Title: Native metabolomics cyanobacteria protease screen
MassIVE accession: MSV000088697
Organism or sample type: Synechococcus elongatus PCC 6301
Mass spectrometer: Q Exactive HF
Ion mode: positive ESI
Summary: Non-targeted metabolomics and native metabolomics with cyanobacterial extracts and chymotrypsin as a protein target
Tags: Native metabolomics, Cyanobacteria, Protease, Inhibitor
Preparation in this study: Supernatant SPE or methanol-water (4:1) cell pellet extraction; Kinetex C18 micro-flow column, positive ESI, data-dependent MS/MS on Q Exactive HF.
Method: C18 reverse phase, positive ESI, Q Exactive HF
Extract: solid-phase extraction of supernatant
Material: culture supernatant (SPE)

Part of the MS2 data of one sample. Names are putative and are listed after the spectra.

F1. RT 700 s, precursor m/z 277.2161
strong (>30%): 67.0548 [C5H7+] 79.0548 [C6H7+] 81.0704 [C6H9+] 93.0703 [C7H9+] 95.0860 [C7H11+] 107.0858 [C8H11+] 121.1014 [C9H13+] 135.1169 [C10H15+] 149.1326 [C11H17+] 277.2162 [C18H29O2+ precursor]
medium (5-30%): 55.0549 [C4H7+] 57.0705 [C4H9+] 69.0706 [C5H9+] 83.0861 [C6H11+] 91.0545 [C7H7+] 97.0652 [C6H9O+] 97.1016 [C7H13+] 105.0704 [C8H9+] 109.1018 [C8H13+] 119.0858 [C9H11+] 123.1167 [C9H15+] 133.1015 [C10H13+] 145.1013 [C11H13+] 147.1170 [C11H15+] 159.1169 [C12H15+] 161.1323 [C12H17+] 209.0484 259.2059 [C18H27O+ (loss of H2O)]
F2. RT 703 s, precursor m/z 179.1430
strong (>30%): 81.0704 [C6H9+ (loss of C6H10O)] 95.0859 [C7H11+ (loss of C5H8O)] 105.0702 [C8H9+ (loss of C4H10O)] 119.0857 [C9H11+ (loss of C3H8O)] 133.1011 [C10H13+ (loss of C2H6O)] 135.1169 [C10H15+ (loss of C2H4O)] 161.1325 [C12H17+ (loss of H2O)] 179.1429 [C12H19O+ precursor]
medium (5-30%): 57.0342 [C3H5O+] 59.0499 [C3H7O+] 67.0549 [C5H7+] 69.0704 [C5H9+] 71.0498 [C4H7O+] 79.0548 [C6H7+] 83.0497 [C5H7O+ (loss of C7H12)] 85.0652 [C5H9O+ (loss of C7H10)] 91.0546 [C7H7+ (loss of C5H12O)] 93.0703 [C7H9+ (loss of C5H10O)] 97.0651 [C6H9O+ (loss of C6H10)] 107.0857 [C8H11+ (loss of C4H8O)] 109.0649 [C7H9O+ (loss of C5H10)] 109.1015 [C8H13+ (loss of C4H6O)] 111.0806 [C7H11O+ (loss of C5H8)] 121.1014 [C9H13+ (loss of C3H6O)] 123.0805 [C8H11O+ (loss of C4H8)] 137.1328 [C10H17+ (loss of C2H2O)] 156.1071
weak (<5%): 123.1168 [C9H15+ (loss of C3H4O)]
F3. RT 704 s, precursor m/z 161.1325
strong (>30%): 91.0547 [C7H7+ (loss of C5H10)] 105.0702 [C8H9+ (loss of C4H8)] 119.0857 [C9H11+ (loss of C3H6)] 133.1012 [C10H13+ (loss of C2H4)] 161.1324 [C12H17+ precursor]
medium (5-30%): 67.0548 [C5H7+ (loss of C7H10)] 79.0547 [C6H7+ (loss of C6H10)] 81.0705 [C6H9+ (loss of C6H8)] 93.0706 [C7H9+ (loss of C5H8)] 95.0858 [C7H11+ (loss of C5H6)] 133.0649
weak (<5%): 55.0551 [C4H7+] 69.0704 73.8978 88.0219 107.0859 [C8H11+ (loss of C4H6)] 117.0698 [C9H9+ (loss of C3H8)] 131.0851 [C10H11+ (loss of C2H6)] 146.0725
F4. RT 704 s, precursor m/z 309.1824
strong (>30%): 56.9656 69.0705 [C5H9+] 81.0704 [C6H9+] 95.0860 [C7H11+] 109.1016 [C8H13+] 213.0798 231.0904
medium (5-30%): 55.0547 [C4H7+] 67.0550 [C5H7+] 70.9516 83.0858 [C6H11+] 93.0705 [C7H9+] 97.1014 [C7H13+] 123.0812 [C8H11O+] 123.1175 [C9H15+] 153.1267 231.0012 286.0117
F5. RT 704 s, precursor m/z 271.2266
strong (>30%): 57.0706 [C4H9+] 69.0705 [C5H9+] 81.0704 [C6H9+] 85.1017 [C6H13+] 95.0860 [C7H11+] 109.1015 [C8H13+] 113.0964 [C7H13O+] 127.1119 [C8H15O+]
medium (5-30%): 55.0549 [C4H7+] 67.0549 [C5H7+] 79.0549 [C6H7+] 83.0861 [C6H11+] 93.0703 [C7H9+] 97.1016 [C7H13+] 107.0858 [C8H11+] 111.1172 [C8H15+] 119.0860 [C9H11+] 121.1013 [C9H13+] 123.1170 [C9H15+] 133.1014 [C10H13+] 135.1169 [C10H15+] 137.1325 [C10H17+] 147.1168 [C11H15+] 151.1484 [C11H19+] 161.1326 217.1951 [C16H25+ (loss of 3 H2O)] 225.2209 235.2057 [C16H27O+ (loss of 2 H2O)]
F6. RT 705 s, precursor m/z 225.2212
strong (>30%): 57.0706 [C4H9+] 127.1119 [C8H15O+ (loss of C7H14)]
medium (5-30%): 67.0548 [C5H7+] 69.0705 [C5H9+] 81.0704 [C6H9+] 83.0860 [C6H11+] 85.1017 [C6H13+] 95.0860 [C7H11+] 109.1015 [C8H13+] 113.0964 [C7H13O+] 123.1170 [C9H15+] 225.2211 [C15H29O+ precursor]
weak (<5%): 55.0549 [C4H7+] 57.0342 59.0498 71.0496 71.0861 73.0655 85.0653 97.1016 [C7H13+] 111.1171 137.1325 155.1434 207.2112 217.2096
F7. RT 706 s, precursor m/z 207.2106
strong (>30%): 67.0548 [C5H7+] 81.0704 [C6H9+] 95.0860 [C7H11+] 109.1014 [C8H13+ (loss of C7H14)]
medium (5-30%): 55.0549 [C4H7+] 57.0705 [C4H9+] 69.0705 [C5H9+] 83.0860 [C6H11+] 123.1171 [C9H15+ (loss of C6H12)] 137.1327 [C10H17+ (loss of C5H10)] 189.1638 207.2101 [C15H27+ precursor]
weak (<5%): 56.9655 79.0548 [C6H7+] 93.0704 97.1012 105.0707 107.0856 119.0857 121.1010 123.0805 133.1013 147.1167 149.1328 151.1474 165.1273 165.1636
F8. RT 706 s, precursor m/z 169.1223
strong (>30%): 57.0454 67.0549 [C5H7+] 71.0134 [C3H3O2+ (loss of C7H14)] 81.0704 [C6H9+ (loss of C4H8O2)] 109.1014 [C8H13+ (loss of C2H4O2)] 113.0599 [C6H9O2+ (loss of C4H8)] 133.1012 [C10H13+ (loss of 2 H2O)] 169.1223 [C10H17O2+ precursor]
medium (5-30%): 55.0550 [C4H7+] 57.0342 [C3H5O+] 57.0705 [C4H9+] 68.9978 [C3HO2+] 69.0705 [C5H9+] 71.0496 [C4H7O+ (loss of C6H10O)] 79.0546 [C6H7+ (loss of C4H10O2)] 83.0860 [C6H11+ (loss of C4H6O2)] 85.0288 [C4H5O2+ (loss of C6H12)] 85.0651 [C5H9O+ (loss of C5H8O)] 91.0545 [C7H7+ (loss of C3H10O2)] 93.0703 [C7H9+ (loss of C3H8O2)] 95.0859 [C7H11+ (loss of C3H6O2)] 99.0443 [C5H7O2+ (loss of C5H10)] 105.0700 [C8H9+ (loss of C2H8O2)] 107.0858 [C8H11+ (loss of C2H6O2)] 113.1078 123.1169 [C9H15+ (loss of CH2O2)] 127.0752 [C7H11O2+ (loss of C3H6)] 151.1120 [C10H15O+ (loss of H2O)]
F9. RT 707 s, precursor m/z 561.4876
strong (>30%): 67.0549 [C5H7+] 69.0705 [C5H9+] 81.0704 [C6H9+] 95.0860 [C7H11+] 109.1015 [C8H13+] 123.1170 [C9H15+] 561.4874 [C36H65O4+ precursor]
medium (5-30%): 55.0550 [C4H7+] 57.0705 [C4H9+] 71.0862 [C5H11+] 79.0548 [C6H7+] 83.0860 [C6H11+] 93.0703 [C7H9+] 97.1015 [C7H13+] 107.0858 [C8H11+] 119.0855 [C9H11+] 121.1015 [C9H13+] 135.1170 [C10H15+] 137.1326 [C10H17+] 149.1325 [C11H17+] 151.1483 [C11H19+] 293.2474 [C19H33O2+] 307.2632 [C20H35O2+] 321.2794 [C21H37O2+] 377.3419 [C25H45O2+] 391.3568 405.3726 543.4774 [C36H63O3+ (loss of H2O)]
F10. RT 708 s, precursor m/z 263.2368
strong (>30%): 67.0549 [C5H7+] 81.0704 [C6H9+] 95.0860 [C7H11+] 109.1015 [C8H13+] 121.1014 [C9H13+] 133.1013 [C10H13+] 245.2264 [C18H29+ (loss of H2O)] 263.2369 [C18H31O+ precursor]
medium (5-30%): 55.0549 [C4H7+] 57.0706 [C4H9+] 69.0705 [C5H9+] 71.0861 [C5H11+] 79.0548 [C6H7+] 83.0861 [C6H11+] 91.0547 [C7H7+] 93.0703 [C7H9+] 97.1015 [C7H13+] 105.0702 [C8H9+] 107.0859 [C8H11+] 119.0857 [C9H11+] 123.1170 [C9H15+] 135.1171 [C10H15+] 137.1327 [C10H17+] 147.1170 [C11H15+] 149.1325 [C11H17+] 161.1326 [C12H17+] 163.1484 [C12H19+] 175.1483 [C13H19+ (loss of C5H12O)]
F11. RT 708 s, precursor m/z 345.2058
strong (>30%): 127.0391 [C6H7O3+] 345.2047 [C21H29O4+ precursor]
medium (5-30%): 99.0444 [C5H7O2+] 243.1018 [C15H15O3+] 271.1690 [C18H23O2+ (loss of C3H6O2)] 313.1796
weak (<5%): 69.0339 69.0703 74.0967 93.0700 107.0856 109.1018 119.0853 121.1011 123.0440 135.1171 149.0593 161.1325 [C12H17+] 173.1320 177.0541 203.1067 203.1428 [C14H19O+] 213.0898 215.1061 218.1655 257.1165 295.1670 327.1940
F12. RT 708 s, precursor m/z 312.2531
strong (>30%): 60.0451 [C2H6NO+] 69.0705 [C5H9+] 252.2320 [C16H30NO+ (loss of C2H4O2)] 270.2426 [C16H32NO2+ (loss of C2H2O)] 312.2530 [C18H34NO3+ precursor]
medium (5-30%): 55.0549 [C4H7+] 57.0706 [C4H9+] 67.0549 [C5H7+] 81.0704 [C6H9+] 83.0861 [C6H11+] 95.0860 [C7H11+] 97.1016 [C7H13+] 109.1015 [C8H13+] 111.1171 [C8H15+] 114.1280 [C7H16N+] 119.0857 [C9H11+] 121.1013 [C9H13+] 123.1170 [C9H15+] 133.1012 [C10H13+] 135.1169 [C10H15+] 137.0962 [C9H13O+] 147.1169 [C11H15+] 154.1227 [C9H16NO+] 161.1325 [C12H17+] 172.1331 [C9H18NO2+] 217.1952 [C16H25+ (loss of C2H9NO3)] 235.2057 [C16H27O+ (loss of C2H7NO2)] 294.2428 [C18H32NO2+ (loss of H2O)]
F13. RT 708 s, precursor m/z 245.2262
strong (>30%): 81.0705 [C6H9+] 91.0547 [C7H7+] 95.0859 [C7H11+] 119.0860 [C9H11+] 121.1011 [C9H13+] 133.1013 [C10H13+] 147.1167 [C11H15+ (loss of C7H14)] 161.1325 [C12H17+ (loss of C6H12)] 175.1481 [C13H19+ (loss of C5H10)] 245.2265 [C18H29+ precursor]
medium (5-30%): 55.0548 [C4H7+] 57.0707 [C4H9+] 67.0548 [C5H7+] 69.0707 [C5H9+] 71.0861 [C5H11+] 79.0550 [C6H7+] 83.0861 [C6H11+] 93.0704 [C7H9+] 105.0701 [C8H9+] 107.0858 [C8H11+] 109.1016 [C8H13+] 123.1168 [C9H15+] 135.1174 [C10H15+] 149.1323 [C11H17+ (loss of C7H12)] 163.1485 [C12H19+ (loss of C6H10)] 189.1642 [C14H21+ (loss of C4H8)] 203.1796 [C15H23+ (loss of C3H6)] 217.1957 [C16H25+ (loss of C2H4)]
F14. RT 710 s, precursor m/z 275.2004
strong (>30%): 191.1430 [C13H19O+ (loss of C5H8O)]
medium (5-30%): 69.0706 [C5H9+] 111.0807 [C7H11O+] 123.0807 [C8H11O+] 135.0805 [C9H11O+] 145.1013 [C11H13+] 159.1168 [C12H15+] 171.1167 [C13H15+] 181.1226 [C11H17O2+ (loss of C7H10)] 257.1889 275.2004 [C18H27O2+ precursor]
weak (<5%): 81.0704 93.0703 95.0859 [C7H11+] 107.0857 109.1015 119.0857 121.1012 [C9H13+] 123.1173 131.0854 133.1013 135.1171 147.1171 [C11H15+] 163.1121 165.1275 173.1326 199.1482 [C15H19+ (loss of C3H8O2)] 217.1583 [C15H21O+ (loss of C3H6O)]
F15. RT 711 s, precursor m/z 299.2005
strong (>30%): 135.0805 [C9H11O+]
medium (5-30%): 57.0705 [C4H9+] 67.0546 [C5H7+] 69.0705 [C5H9+] 81.0702 [C6H9+] 83.0859 [C6H11+] 93.0702 [C7H9+] 95.0862 [C7H11+] 107.0860 [C8H11+] 109.1012 [C8H13+] 111.1170 [C8H15+] 119.0856 [C9H11+] 121.1012 [C9H13+] 123.1170 [C9H15+] 133.1008 [C10H13+] 157.1006 [C12H13+] 159.1166 [C12H15+] 161.1324 [C12H17+] 173.1322 [C13H17+] 191.1440 [C13H19O+] 197.1321 [C15H17+] 201.1635 [C15H21+ (loss of C5H6O2)] 225.1277 [C16H17O+ (loss of C4H10O)] 243.1370 281.1897 299.1995 [C20H27O2+ precursor]
weak (<5%): 55.0549 [C4H7+] 211.1114 [C15H15O+ (loss of C5H12O)]
F16. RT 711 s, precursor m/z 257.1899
strong (>30%): 171.1173 [C13H15+ (loss of C5H10O)] 199.1481 [C15H19+ (loss of C3H6O)] 257.1900 [C18H25O+ precursor]
medium (5-30%): 57.0706 [C4H9+] 69.0705 [C5H9+] 85.0653 [C5H9O+] 95.0864 [C7H11+] 107.0855 [C8H11+] 109.1015 [C8H13+] 113.0964 [C7H13O+] 119.0859 [C9H11+] 121.1017 [C9H13+] 135.0811 [C9H11O+] 140.0681 145.1013 [C11H13+] 157.1017 [C12H13+] 159.1170 [C12H15+ (loss of C6H10O)] 169.1022 [C13H13+ (loss of C5H12O)] 173.1333 [C13H17+ (loss of C5H8O)] 175.1122 [C12H15O+ (loss of C6H10)] 183.1175 [C14H15+ (loss of C4H10O)] 187.1114 [C13H15O+ (loss of C5H10)] 197.1315 201.1275 [C14H17O+ (loss of C4H8)] 213.1639 [C16H21+ (loss of C2H4O)] 215.1424 215.1802 [C16H23+ (loss of C2H2O)] 239.1789
F17. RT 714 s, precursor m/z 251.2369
strong (>30%): 55.0185 [C3H3O+] 55.0549 [C4H7+] 67.0548 [C5H7+] 69.0705 [C5H9+] 81.0704 [C6H9+] 83.0861 [C6H11+] 93.0705 [C7H9+] 95.0859 [C7H11+] 97.1016 [C7H13+] 107.0858 [C8H11+] 109.1014 [C8H13+] 121.1014 [C9H13+] 125.0962 [C8H13O+] 251.2370 [C17H31O+ precursor]
medium (5-30%): 57.0705 [C4H9+] 71.0861 [C5H11+] 79.0547 [C6H7+] 83.0496 [C5H7O+] 85.0654 [C5H9O+] 85.1018 [C6H13+] 97.0652 [C6H9O+] 113.0966 [C7H13O+] 123.1171 [C9H15+] 135.1169 [C10H15+] 141.1274 [C9H17O+] 149.1324 [C11H17+] 153.1278 [C10H17O+ (loss of C7H14)] 191.1791 [C14H23+ (loss of C3H8O)]
F18. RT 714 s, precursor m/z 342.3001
strong (>30%): 74.0971 [C4H12N+] 217.9949
medium (5-30%): 81.0704 [C6H9+] 109.1018 [C8H13+] 152.1592 202.7799 210.1016 218.0194
F19. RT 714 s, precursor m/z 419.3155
strong (>30%): 57.0705 [C4H9+] 71.0861 [C5H11+] 85.1017 [C6H13+] 149.0234 [C8H5O3+]
medium (5-30%): 303.3203
weak (<5%): 141.9962 235.8553 249.7396 264.0048
F20. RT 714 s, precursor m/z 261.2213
strong (>30%): 67.0549 [C5H7+] 79.0548 [C6H7+] 81.0704 [C6H9+] 93.0703 [C7H9+] 95.0859 [C7H11+] 107.0859 [C8H11+] 121.1014 [C9H13+] 135.1169 [C10H15+] 243.2106 [C18H27+ (loss of H2O)] 261.2213 [C18H29O+ precursor]
medium (5-30%): 55.0549 [C4H7+] 69.0706 [C5H9+] 83.0861 [C6H11+] 91.0546 [C7H7+] 105.0702 [C8H9+] 109.1016 [C8H13+] 119.0857 [C9H11+] 131.0856 [C10H11+] 133.1012 [C10H13+] 145.1013 [C11H13+] 147.1168 [C11H15+] 149.1326 [C11H17+] 159.1170 [C12H15+] 161.1321 [C12H17+] 163.1478 [C12H19+ (loss of C6H10O)] 173.1328 [C13H17+ (loss of C5H12O)] 187.1485 [C14H19+ (loss of C4H10O)] 216.7938
F21. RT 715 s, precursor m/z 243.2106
strong (>30%): 131.0858 [C10H11+] 243.2108 [C18H27+ precursor]
medium (5-30%): 67.0547 [C5H7+] 81.0703 [C6H9+] 91.0546 [C7H7+] 93.0703 [C7H9+] 95.0860 [C7H11+] 105.0703 [C8H9+] 107.0855 [C8H11+] 109.1015 [C8H13+] 117.0701 [C9H9+] 119.0858 [C9H11+] 121.1013 [C9H13+] 133.1011 [C10H13+] 135.1168 [C10H15+] 145.1015 [C11H13+ (loss of C7H14)] 147.1168 [C11H15+ (loss of C7H12)] 159.1171 [C12H15+ (loss of C6H12)] 161.1327 [C12H17+ (loss of C6H10)] 173.1324 [C13H17+ (loss of C5H10)] 175.1479 [C13H19+ (loss of C5H8)] 187.1480 [C14H19+ (loss of C4H8)] 201.1642 [C15H21+ (loss of C3H6)] 215.1798 [C16H23+ (loss of C2H4)]
weak (<5%): 69.0705 [C5H9+] 69.8963 79.0548 [C6H7+] 123.1171 [C9H15+]
F22. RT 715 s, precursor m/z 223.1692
strong (>30%): 67.0548 [C5H7+] 81.0704 [C6H9+] 95.0860 [C7H11+] 109.1015 [C8H13+]
medium (5-30%): 55.0549 [C4H7+] 69.0705 [C5H9+] 79.0547 [C6H7+] 83.0859 [C6H11+] 93.0703 [C7H9+] 107.0859 [C8H11+] 121.1013 [C9H13+] 123.1169 [C9H15+] 141.1270 [C9H17O+ (loss of C5H6O)] 149.0235 163.1477 [C12H19+ (loss of C2H4O2)] 187.1477 [C14H19+ (loss of 2 H2O)] 223.1692 [C14H23O2+ precursor]
weak (<5%): 57.0705 [C4H9+] 73.0473 97.0649 123.0806 131.0855 135.0800 [C9H11O+ (loss of C5H12O)] 135.1169 145.1013 [C11H13+ (loss of C3H10O2)] 149.0963 205.1584 209.0114

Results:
F1 (277.2161): The ion is C18H29O2+.
F2 (179.1430): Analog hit: 12-Hydroxy lauric acid | O=C(O)CCCCCCCCCCCO | [M+H-2H2O]+ | delta -2.0157 | -H2. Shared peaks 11, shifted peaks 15. Ion formula C12H19O+. Treat the relationship as a lead only.
F3 (161.1325): The ion is C12H17+. Possibly an in-source product of F2.
F4 (309.1824): The ion is C16H30KO3+. This ion alone may not settle the call.
F5 (271.2266): The ion is C16H31O3+.
Structure candidates for C16H30O3 [M+H]+, most likely first: 24% 9-Oxohexadecanoic acid, CCCCCCCC(=O)CCCCCCCC(=O)O; 5% 10-keto palmitic acid, CCCCCCC(=O)CCCCCCCCC(=O)O; 71% something else
F6 (225.2212): The ion is C15H29O+.
F7 (207.2106): The ion is C15H27+.
F8 (169.1223): The ion is C10H17O2+.
F9 (561.4876): The ion is C36H65O4+.
F10 (263.2368): The ion is C18H31O+. Class: Fatty Acyls.
F11 (345.2058): The ion is C21H29O4+.
F12 (312.2531): The ion is C18H34NO3+.
F13 (245.2262): The ion is C18H29+. May be an in-source fragment of F10.
F14 (275.2004): The ion is C18H27O2+.
Structure candidates for C18H26O2 [M+H]+, most likely first: 20% CC(=O)C=CC=C(C)C=CC12OC1(C)CCCC2(C)C; 17% CC(=O)CCC=C(C)C=CC1=C(C)C(=O)CCC1(C)C; 4% CC(=O)CCC=C(C)C=CC1C(C)=CC(=O)CC1(C)C; 4% CC(=O)C=CC1(C)C(C)CCC2(C)C(C)=CC(=O)CC21; 55% something else
F15 (299.2005): The ion is C20H27O2+.
F16 (257.1899): The ion is C18H25O+.
F17 (251.2369): The ion is C17H31O+.
F18 (342.3001): The ion is C20H40NO3+.
Structure candidates for C20H39NO3 [M+H]+, most likely first: 14% 16-(butylamino)-16-oxohexadecanoic acid, CCCCNC(=O)CCCCCCCCCCCCCCC(=O)O; 4% CC(C)CNC(=O)CCCCCCCCCCCCCCC(=O)O (in silico); 82% something else
F19 (419.3155): Formula only (level 4): C26H42O4, [M+H]+.
F20 (261.2213): The ion is C18H29O+.
F21 (243.2106): The ion is C18H27+.
Structure candidates for C18H28O [M+H-H2O]+, most likely first: 4% CCC=CCC=CCC=CC=CC(O)CC=CCC (in silico); 3% CCC=CCC=CC=CC(O)CC=CCC=CCC (in silico); 3% CCC=CCC=CCC=CCC=CC=CC(O)CC (in silico); 90% something else
F22 (223.1692): The ion is C14H23O2+.
